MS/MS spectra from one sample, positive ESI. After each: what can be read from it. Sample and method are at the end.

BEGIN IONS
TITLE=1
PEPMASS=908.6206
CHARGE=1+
908.609 999 C54H87NO8P+ precursor
184.072 288 C5H15NO4P+
494.816 173
828.561 163 C49H81O8P+•
86.096 123 C5H12N+
459.246 68
END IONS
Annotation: PC 46:11, C54H86NO8P, [M+H]+; phosphatidylcholine by its class-specific fragments. Elutes at 373 s.

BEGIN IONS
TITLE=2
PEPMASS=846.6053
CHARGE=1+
184.074 999 C5H15NO4P+
846.597 569 C49H85NO8P+ precursor
787.468 139
542.314 127
86.095 99
60.083 97
787.513 69
544.334 63
437.206 40 C23H34O6P+
END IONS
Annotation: Composition C49H85NO8P+; not identified further. Class: Glycerophospholipids. Estimated probability 0.91. Elutes at 379 s.

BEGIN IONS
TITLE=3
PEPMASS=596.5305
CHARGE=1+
561.486 999 C36H65O4+
299.258 679 C18H35O3+
337.272 434 C21H37O3+
297.244 344 C18H33O3+
323.260 214 C20H35O3+
311.253 115
285.243 96 C17H33O3+
312.260 87
265.252 79 C18H33O+
339.290 76 C21H39O3+
562.485 71 C35H64NO4+
111.118 68 C8H15+
283.045 66
537.386 62
263.232 59
257.245 58
340.294 52
298.081 47
338.271 43 C20H36NO3+
END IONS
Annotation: diacylglycerol; DG 33:2; C36H66O5; [M+NH4]+. Elutes at 400 s.

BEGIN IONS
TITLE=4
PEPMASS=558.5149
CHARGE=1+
313.275 999 C19H37O3+
523.470 903 C33H63O4+
285.241 695 C17H33O3+
541.404 203
286.244 200
60.044 135
123.114 117
524.476 85
269.035 70
END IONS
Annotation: Composition C33H68NO5+; not identified further. Class: Glycerolipids. Estimated probability 1.00. Elutes at 405 s.

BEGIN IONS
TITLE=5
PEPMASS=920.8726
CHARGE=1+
920.865 999 C58H114NO6+ precursor
605.547 328 C39H73O4+
619.562 210 C40H75O4+
647.598 208 C42H79O4+
83.085 183 C6H11+
535.462 118 C33H61NO4+•
577.512 110
537.482 84
258.286 37
END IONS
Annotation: Composition C58H114NO6+; not identified further. Class: Glycerolipids. Estimated probability 0.99. Elutes at 496 s.

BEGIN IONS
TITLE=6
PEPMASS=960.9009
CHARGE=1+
298.345 999 C20H44N+
960.897 675 C61H118NO6+ precursor
687.635 193
663.623 149
659.594 102 C43H79O4+
606.555 100
675.627 61 C44H83O4+
299.344 60
605.549 52 C39H73O4+
END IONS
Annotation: Composition C61H118NO6+; not identified further. Class: Glycerolipids. Estimated probability 0.98. Elutes at 501 s.

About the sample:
Instrument: 6560 Q-TOF LC/MS
Study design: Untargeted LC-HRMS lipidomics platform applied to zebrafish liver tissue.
Run type: pooled QC
Title: Lipidomics of zebrafish liver tissues
